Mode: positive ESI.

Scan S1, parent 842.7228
285.2332 [0.04]
521.4573 [0.21] <C33H61O4+>
523.4732 [0.20] <C33H63O4+>
569.4536 [0.10] <C37H61O4+>
571.4738 [0.05] <C37H63O4+>
575.5023 [0.04] <C37H67O4+>
597.4878 [0.11] <C39H65O4+>
599.5021 [0.03] <C39H67O4+>
825.6981 [0.09] <C53H93O6+ (loss of NH3)>
842.7260 [1.00] <C53H96NO6+ (precursor)>
-> triacylglycerol; TG 50:5; C53H92O6; [M+NH4]+. Retention 9.9 min.

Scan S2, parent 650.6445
252.2680 [0.13] <C17H34N+>
264.2675 [0.48] <C18H34N+>
282.2785 [0.20] <C18H36NO+>
368.3886 [0.06] <C24H50NO+>
602.6236 [0.11] <C41H80NO+ (loss of CH4O2)>
614.6238 [0.38] <C42H80NO+ (loss of 2 H2O)>
632.6329 [1.00] <C42H82NO2+ (loss of H2O)>
633.6456 [0.03]
650.6443 [0.24] <C42H84NO3+ (precursor)>
-> Head-group and chain ions give ceramide: Cer 18:1;O2/24:0, C42H83NO3, [M+H]+. Double-bond positions are not determined. Retention 8.9 min.

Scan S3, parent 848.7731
265.2527 [0.06] <C18H33O+>
549.4854 [1.00] <C35H65O4+>
550.4910 [0.10]
551.5063 [0.20] <C35H67O4+>
575.5005 [0.88] <C37H67O4+>
577.5161 [0.97] <C37H69O4+>
603.5336 [0.28] <C39H71O4+>
831.7437 [0.24] <C53H99O6+ (loss of NH3)>
846.0614 [0.06]
848.7678 [0.57] <C53H102NO6+ (precursor)>
-> Lipid: TG 50:2 (C53H98O6, [M+NH4]+). Retention 10.3 min.

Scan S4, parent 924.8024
287.2376 [0.07] <C20H31O+>
313.2618 [0.10]
339.2873 [0.11] <C21H39O3+>
551.5038 [0.18] <C35H67O4+>
577.5189 [0.36] <C37H69O4+>
603.5349 [0.50] <C39H71O4+>
625.5193 [0.50] <C41H69O4+>
651.5355 [0.41] <C43H71O4+>
907.7757 [0.36] <C59H103O6+ (loss of NH3)>
924.8000 [1.00] <C59H106NO6+ (precursor)>
-> [M+NH4]+ of TG 56:6, C59H102O6 (rule-based lipid annotation). Sum composition; the individual chains are not resolved. Retention 10.4 min.

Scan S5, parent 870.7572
269.2265 [0.13] <C20H29+>
287.2368 [0.21] <C20H31O+>
313.2682 [0.17]
523.4711 [0.36] <C33H63O4+>
549.4859 [0.91] <C35H65O4+>
597.4865 [0.61] <C39H65O4+>
599.5015 [0.43] <C39H67O4+>
625.5184 [0.40] <C41H69O4+>
853.7271 [0.46] <C55H97O6+ (loss of NH3)>
870.7519 [1.00] <C55H100NO6+ (precursor)>
-> Level 3: TG 52:5 | C55H96O6 | [M+NH4]+. Retention 10.1 min.

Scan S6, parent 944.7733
203.1786 [0.01] <C15H23+>
269.2253 [0.01] <C20H29+>
311.2360 [0.01] <C22H31O+>
313.2725 [0.04] <C19H37O3+>
599.5018 [0.21] <C39H67O4+>
623.5016 [0.18] <C41H67O4+>
625.5201 [0.01] <C41H69O4+>
671.5012 [0.07] <C45H67O4+>
927.7443 [0.06] <C61H99O6+ (loss of NH3)>
944.7706 [1.00] <C61H102NO6+ (precursor)>
-> Level 3: TG 58:10 | C61H98O6 | [M+NH4]+. Sum composition; the individual chains are not resolved. Retention 10.0 min.

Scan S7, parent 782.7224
509.4557 [1.00] <C32H61O4+>
523.4716 [0.91] <C33H63O4+>
537.4871 [0.95] <C34H65O4+>
551.5042 [0.25] <C35H67O4+>
782.7227 [0.57] <C48H96NO6+ (precursor)>
-> Level 3: TG 45:0 | C48H92O6 | [M+NH4]+. Retention 10.1 min.

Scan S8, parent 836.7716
239.2367 [0.05] <C16H31O+>
535.4723 [0.05] <C34H63O4+>
537.4854 [0.86] <C34H65O4+>
549.4872 [0.23] <C35H65O4+>
551.5011 [0.63] <C35H67O4+>
563.5010 [1.00] <C36H67O4+>
565.5184 [0.21] <C36H69O4+>
577.5167 [0.77] <C37H69O4+>
819.7447 [0.08] <C52H99O6+ (loss of NH3)>
836.7682 [0.56] <C52H102NO6+ (precursor)>
-> Lipid: TG 49:1 (C52H98O6, [M+NH4]+). Retention 10.4 min.

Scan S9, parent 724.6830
339.2897 [0.34] <C21H39O3+>
361.2753 [0.09] <C23H37O3+>
364.2607 [0.05]
425.3990 [0.44] <C27H53O3+>
626.5244 [0.04]
664.4565 [0.05]
689.6422 [1.00] <C45H85O4+ (loss of H2O + NH3)>
707.6542 [0.09] <C45H87O5+ (loss of NH3)>
-> Fragments are those of a diacylglycerol. Mass fits DG 18:1_24:0, C45H86O5, as [M+NH4]+. Double-bond positions are not determined. Retention 9.6 min.

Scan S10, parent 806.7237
507.4423 [0.12] <C32H59O4+>
521.4571 [0.17] <C33H61O4+>
533.4566 [0.33] <C34H61O4+>
535.4715 [1.00] <C34H63O4+>
547.4724 [0.41] <C35H63O4+>
549.4880 [0.42] <C35H65O4+>
561.4881 [0.20] <C36H65O4+>
563.5043 [0.07] <C36H67O4+>
789.6968 [0.06] <C50H93O6+ (loss of NH3)>
806.7215 [0.95] <C50H96NO6+ (precursor)>
-> [M+NH4]+ of TG 47:2, C50H92O6 (rule-based lipid annotation). Retention 9.9 min.

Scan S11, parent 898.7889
269.2269 [0.13] <C20H29+>
287.2375 [0.21] <C20H31O+>
313.2638 [0.31]
551.5020 [0.65] <C35H67O4+>
577.5173 [0.86] <C37H69O4+>
599.5031 [0.41] <C39H67O4+>
625.5172 [1.00] <C41H69O4+>
626.5255 [0.17] <C41H70O4+•>
881.7581 [0.72] <C57H101O6+ (loss of NH3)>
898.7843 [0.98] <C57H104NO6+ (precursor)>
-> Lipid: TG 54:5 (C57H100O6, [M+NH4]+). Retention 10.3 min.

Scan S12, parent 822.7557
239.2366 [0.09] <C16H31O+>
523.4699 [0.57] <C33H63O4+>
549.4856 [1.00] <C35H65O4+>
550.4783 [0.11]
551.0239 [0.08]
551.3768 [0.18]
551.5007 [0.68] <C35H67O4+>
577.5167 [0.54] <C37H69O4+>
805.7289 [0.11] <C51H97O6+ (loss of NH3)>
822.7520 [0.44] <C51H100NO6+ (precursor)>
-> Lipid: TG 48:1 (C51H96O6, [M+NH4]+). Only the total of carbons and double bonds is known. Retention 10.3 min.

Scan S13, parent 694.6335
313.2725 [0.09] <C19H37O3+>
339.2884 [0.12] <C21H39O3+>
395.3535 [0.12] <C25H47O3+>
421.3690 [0.10] <C27H49O3+>
423.3808 [0.04] <C27H51O3+>
579.5338 [1.00] <C37H71O4+>
659.5949 [0.52] <C43H79O4+ (loss of H2O + NH3)>
677.6021 [0.04]
694.6353 [0.41] <C43H84NO5+ (precursor)>
-> Ion C43H84NO5+, likely [M+NH4]+ of C43H80O5; structure open. Likely class: Glycerolipids. Estimated probability 0.95. Retention 8.9 min.

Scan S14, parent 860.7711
561.4883 [0.36] <C36H65O4+>
563.5039 [0.14] <C36H67O4+>
575.5042 [0.27] <C37H67O4+>
577.5172 [0.05] <C37H69O4+>
587.5041 [0.17] <C38H67O4+>
589.5200 [0.24] <C38H69O4+>
601.5197 [0.10] <C39H69O4+>
603.5334 [0.06] <C39H71O4+>
843.7413 [0.07] <C54H99O6+ (loss of NH3)>
860.7709 [1.00] <C54H102NO6+ (precursor)>
-> [M+NH4]+ of TG 51:3, C54H98O6 (rule-based lipid annotation). Retention 10.3 min.

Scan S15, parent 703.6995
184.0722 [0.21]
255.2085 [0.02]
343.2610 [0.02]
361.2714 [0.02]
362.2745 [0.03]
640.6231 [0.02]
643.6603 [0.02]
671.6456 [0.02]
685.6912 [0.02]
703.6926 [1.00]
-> No annotation. Retention 9.3 min.

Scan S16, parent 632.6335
252.2686 [0.07] <C17H34N+>
264.2680 [0.49] <C18H34N+>
282.2787 [0.11] <C18H36NO+>
368.3893 [0.03] <C24H50NO+>
602.6244 [0.05] <C41H80NO+ (loss of CH2O)>
614.6241 [0.17] <C42H80NO+ (loss of H2O)>
632.6329 [1.00] <C42H82NO2+ (precursor)>
-> Composition C42H82NO2+; not identified further. Estimated probability 1.00. Retention 8.9 min.

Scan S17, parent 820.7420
237.2214 [0.07] <C16H29O+>
521.4547 [0.46] <C33H61O4+>
547.4700 [0.67] <C35H63O4+>
549.4859 [1.00] <C35H65O4+>
550.4879 [0.13]
551.0286 [0.05]
575.5016 [0.44] <C37H67O4+>
577.5179 [0.13] <C37H69O4+>
803.7123 [0.17] <C51H95O6+ (loss of NH3)>
820.7369 [0.52] <C51H98NO6+ (precursor)>
-> Lipid: TG 48:2 (C51H94O6, [M+NH4]+). Only the total of carbons and double bonds is known. Retention 10.1 min.

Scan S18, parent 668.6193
313.2755 [0.06]
339.2892 [0.31] <C21H39O3+>
341.3052 [0.04]
367.3217 [0.05] <C23H43O3+>
369.3351 [0.34] <C23H45O3+>
395.3507 [0.08] <C25H47O3+>
553.5088 [0.08]
633.5828 [1.00] <C41H77O4+ (loss of H2O + NH3)>
651.5894 [0.08] <C41H79O5+ (loss of NH3)>
668.6176 [0.56] <C41H82NO5+ (precursor)>
-> Lipid: DG 18:1_20:0 (C41H78O5, [M+NH4]+). Retention 8.9 min.

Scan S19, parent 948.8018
311.2363 [0.02] <C22H31O+>
339.2889 [0.02] <C21H39O3+>
601.5192 [0.02] <C39H69O4+>
603.5349 [0.35] <C39H71O4+>
625.5191 [0.02] <C41H69O4+>
627.5356 [0.08] <C41H71O4+>
649.5197 [0.18] <C43H69O4+>
675.5350 [0.04] <C45H71O4+>
931.7756 [0.10] <C61H103O6+ (loss of NH3)>
948.8011 [1.00] <C61H106NO6+ (precursor)>
-> triacylglycerol; TG 58:8; C61H102O6; [M+NH4]+. Retention 10.3 min.

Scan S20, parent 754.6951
450.4657 [0.04] <C30H60NO+>
481.4232 [0.25] <C30H57O4+>
495.4395 [0.20] <C31H59O4+>
509.4573 [0.29] <C32H61O4+>
523.4741 [0.08] <C33H63O4+>
537.4855 [0.13] <C34H65O4+>
551.4991 [0.05]
695.4623 [0.01]
754.6970 [1.00] <C46H92NO6+ (precursor)>
-> Lipid: TG 43:0 (C46H88O6, [M+NH4]+). Retention 9.9 min.

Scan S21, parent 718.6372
341.3056 [0.26] <C21H41O3+>
343.3016 [0.08] <C24H39O+>
417.3373 [0.24] <C27H45O3+>
577.5176 [0.21] <C37H69O4+>
603.5330 [0.82] <C39H71O4+>
683.5983 [0.23] <C45H79O4+ (loss of H2O + NH3)>
701.5116 [0.04]
701.6071 [0.44] <C45H81O5+ (loss of NH3)>
718.6288 [1.00] <C45H84NO5+ (precursor)>
-> diacylglycerol; DG 18:0_24:4; C45H80O5; [M+NH4]+. Chain lengths come from the fragments; sn-positions and double-bond positions are open. Retention 8.8 min.

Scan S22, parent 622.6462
264.2671 [0.08] <C18H34N+>
268.3001 [0.49] <C18H38N+>
286.3123 [0.08]
311.2946 [0.06] <C20H39O2+>
338.3449 [0.09]
354.3712 [0.19] <C23H48NO+>
587.6022 [0.06]
604.6373 [1.00] <C41H82NO+ (loss of H2O)>
605.5002 [0.05]
605.6204 [0.68] <C41H81O2+ (loss of NH3)>
-> Ion C41H84NO2+, likely [M+H]+ of C41H83NO2; structure open. Likely class: Fatty Acyls. Estimated probability 0.92. Retention 9.2 min.
Chance of each structure for C41H83NO2 [M+H]+: CCCCCCCCCCCCCCCCCCCCCCC(=O)NC(C)C(O)CCCCCCCCCCCCCCC (in silico), p=19%; something else, p=81%

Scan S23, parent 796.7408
211.2057 [0.03]
239.2370 [0.05] <C16H31O+>
523.4702 [1.00] <C33H63O4+>
524.4666 [0.04]
537.4871 [0.06] <C34H65O4+>
551.5011 [0.81] <C35H67O4+>
796.7361 [0.45] <C49H98NO6+ (precursor)>
-> [M+NH4]+ of TG 46:0, C49H94O6 (rule-based lipid annotation). Retention 10.2 min.

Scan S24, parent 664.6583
264.2685 [0.30] <C18H34N+>
278.2844 [0.05] <C19H36N+>
282.2798 [0.04] <C18H36NO+>
496.2682 [0.03]
549.4883 [0.10]
552.3302 [0.04]
608.3939 [0.05]
628.6428 [0.10] <C43H82NO+ (loss of 2 H2O)>
646.6491 [1.00] <C43H84NO2+ (loss of H2O)>
664.6588 [0.32] <C43H86NO3+ (precursor)>
-> [M+H]+ of Cer 18:1;O2/25:0, C43H85NO3 (rule-based lipid annotation). Double-bond positions are not determined. Retention 9.1 min.

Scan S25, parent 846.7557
237.2210 [0.05] <C16H29O+>
311.2579 [0.04]
547.4702 [0.74] <C35H63O4+>
549.4880 [0.28] <C35H65O4+>
573.4863 [0.29] <C37H65O4+>
575.5012 [1.00] <C37H67O4+>
601.5188 [0.07] <C39H69O4+>
603.5349 [0.07] <C39H71O4+>
829.7283 [0.21] <C53H97O6+ (loss of NH3)>
846.7528 [0.66] <C53H100NO6+ (precursor)>
-> triacylglycerol; TG 50:3; C53H96O6; [M+NH4]+. Retention 10.1 min.

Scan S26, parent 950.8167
313.2555 [0.04]
339.2822 [0.05]
577.5195 [0.17] <C37H69O4+>
603.5355 [0.18] <C39H71O4+>
629.5483 [0.03] <C41H73O4+>
649.5178 [0.03] <C43H69O4+>
651.5355 [0.34] <C43H71O4+>
677.5502 [0.11] <C45H73O4+>
933.7903 [0.20] <C61H105O6+ (loss of NH3)>
950.8164 [1.00] <C61H108NO6+ (precursor)>
-> Level 3: TG 58:7 | C61H104O6 | [M+NH4]+. Only the total of carbons and double bonds is known. Retention 10.4 min.

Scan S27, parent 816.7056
495.4407 [0.07] <C31H59O4+>
543.4396 [0.11] <C35H59O4+>
545.4545 [0.03] <C35H61O4+>
549.4868 [0.14] <C35H65O4+>
551.5051 [0.14] <C35H67O4+>
571.4700 [0.02] <C37H63O4+>
599.5068 [0.02] <C39H67O4+>
631.5759 [0.02]
799.6859 [0.02] <C51H91O6+ (loss of NH3)>
816.7094 [1.00] <C51H94NO6+ (precursor)>
-> [M+NH4]+ of TG 48:4, C51H90O6 (rule-based lipid annotation). Retention 9.8 min.

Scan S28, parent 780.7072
495.4404 [0.07] <C31H59O4+>
507.4414 [0.43] <C32H59O4+>
509.4566 [0.56] <C32H61O4+>
521.4573 [0.45] <C33H61O4+>
523.4727 [0.24] <C33H63O4+>
535.4736 [0.60] <C34H63O4+>
537.4896 [0.17] <C34H65O4+>
549.4882 [0.14] <C35H65O4+>
563.5036 [0.06] <C36H67O4+>
780.7077 [1.00] <C48H94NO6+ (precursor)>
-> [M+NH4]+ of TG 45:1, C48H90O6 (rule-based lipid annotation). Sum composition; the individual chains are not resolved. Retention 9.9 min.

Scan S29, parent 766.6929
467.4105 [0.11] <C29H55O4+>
493.4263 [0.57] <C31H57O4+>
495.4414 [0.89] <C31H59O4+>
521.4566 [1.00] <C33H61O4+>
523.4739 [0.28] <C33H63O4+>
549.4888 [0.55] <C35H65O4+>
577.5179 [0.05] <C37H69O4+>
749.6636 [0.04]
766.6921 [0.82] <C47H92NO6+ (precursor)>
-> triacylglycerol; TG 44:1; C47H88O6; [M+NH4]+. Only the total of carbons and double bonds is known. Retention 9.8 min.

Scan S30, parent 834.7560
535.4708 [0.86] <C34H63O4+>
537.4887 [0.11] <C34H65O4+>
549.4865 [0.79] <C35H65O4+>
561.4865 [0.82] <C36H65O4+>
563.5019 [1.00] <C36H67O4+>
575.5021 [0.67] <C37H67O4+>
577.5183 [0.43] <C37H69O4+>
589.5194 [0.18] <C38H69O4+>
817.7294 [0.15] <C52H97O6+ (loss of NH3)>
834.7535 [0.87] <C52H100NO6+ (precursor)>
-> Level 3: TG 49:2 | C52H96O6 | [M+NH4]+. Only the total of carbons and double bonds is known. Retention 10.2 min.

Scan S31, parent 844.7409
495.4380 [0.05] <C31H59O4+>
545.4526 [0.06] <C35H61O4+>
547.4700 [0.07] <C35H63O4+>
549.4860 [0.17] <C35H65O4+>
571.4706 [0.14] <C37H63O4+>
573.4865 [0.20] <C37H65O4+>
575.5018 [0.10] <C37H67O4+>
599.5035 [0.09] <C39H67O4+>
827.7121 [0.11] <C53H95O6+ (loss of NH3)>
844.7361 [1.00] <C53H98NO6+ (precursor)>
-> Lipid: TG 50:4 (C53H94O6, [M+NH4]+). Sum composition; the individual chains are not resolved. Retention 10.0 min.

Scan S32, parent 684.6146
383.3156 [0.08] <C23H43O4+>
411.3478 [0.28] <C25H47O4+>
439.3784 [0.21] <C27H51O4+>
467.4100 [0.34] <C29H55O4+>
495.4424 [0.09] <C31H59O4+>
523.4714 [0.14] <C33H63O4+>
551.5044 [0.11] <C35H67O4+>
684.6133 [1.00] <C41H82NO6+ (precursor)>
-> Level 3: TG 38:0 | C41H78O6 | [M+NH4]+. Retention 9.1 min.

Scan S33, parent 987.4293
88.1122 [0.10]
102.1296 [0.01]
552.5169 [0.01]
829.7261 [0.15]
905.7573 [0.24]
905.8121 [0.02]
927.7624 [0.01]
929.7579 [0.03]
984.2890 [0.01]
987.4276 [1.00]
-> Unassigned. Retention 10.5 min.

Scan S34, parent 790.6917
491.4085 [0.03] <C31H55O4+>
493.4248 [0.02]
519.4386 [0.35] <C33H59O4+>
521.4557 [0.08] <C33H61O4+>
545.4558 [0.05] <C35H61O4+>
547.4692 [0.24] <C35H63O4+>
575.5038 [0.06] <C37H67O4+>
605.5492 [0.70] <C39H73O4+>
773.6676 [0.03] <C49H89O6+ (loss of NH3)>
790.6910 [1.00] <C49H92NO6+ (precursor)>
-> Level 3: TG 46:3 | C49H88O6 | [M+NH4]+. Sum composition; the individual chains are not resolved. Retention 9.6 min.

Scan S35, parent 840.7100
495.4372 [0.20] <C31H59O4+>
567.4416 [0.03] <C37H59O4+>
567.5251 [0.04]
595.4719 [0.05] <C39H63O4+>
623.5028 [0.03] <C41H67O4+>
655.5649 [0.13] <C43H75O4+>
763.5076 [0.04]
775.5435 [0.03]
823.6870 [0.04]
840.7104 [1.00] <C53H94NO6+ (precursor)>
-> Lipid: TG 50:6 (C53H90O6, [M+NH4]+). Retention 9.8 min.

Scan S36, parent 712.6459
411.3431 [0.03]
411.3604 [0.02]
439.3790 [0.42] <C27H51O4+>
467.4088 [0.35] <C29H55O4+>
495.4426 [0.48] <C31H59O4+>
523.4705 [0.11] <C33H63O4+>
551.5052 [0.09] <C35H67O4+>
712.6470 [1.00] <C43H86NO6+ (precursor)>
-> [M+NH4]+ of TG 40:0, C43H82O6 (rule-based lipid annotation). Retention 9.4 min.

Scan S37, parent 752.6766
479.4096 [0.13] <C30H55O4+>
481.4251 [0.17] <C30H57O4+>
493.4273 [0.12] <C31H57O4+>
495.4372 [0.10] <C31H59O4+>
507.4396 [0.17] <C32H59O4+>
509.4550 [0.12] <C32H61O4+>
521.4552 [0.06] <C33H61O4+>
535.4708 [0.11] <C34H63O4+>
734.7372 [0.05]
752.6758 [1.00] <C46H90NO6+ (precursor)>
-> [M+NH4]+ of TG 43:1, C46H86O6 (rule-based lipid annotation). Only the total of carbons and double bonds is known. Retention 9.7 min.

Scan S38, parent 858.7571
203.1794 [0.02] <C15H23+>
269.2253 [0.03] <C20H29+>
287.2371 [0.05] <C20H31O+>
299.2582 [0.02] <C18H35O3+>
313.2739 [0.02] <C19H37O3+>
537.4875 [0.38] <C34H65O4+>
585.4879 [0.12] <C38H65O4+>
599.5024 [0.11] <C39H67O4+>
841.7245 [0.06] <C54H97O6+ (loss of NH3)>
858.7535 [1.00] <C54H100NO6+ (precursor)>
-> [M+NH4]+ of TG 51:4, C54H96O6 (rule-based lipid annotation). Retention 10.2 min.

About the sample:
Organism or sample type: Mus musculus
Run details: material: macrophages; method: QTOF positive mode; treatment: adipocyte conditioned medium, palmitate + oleate; genotype: wild type
Data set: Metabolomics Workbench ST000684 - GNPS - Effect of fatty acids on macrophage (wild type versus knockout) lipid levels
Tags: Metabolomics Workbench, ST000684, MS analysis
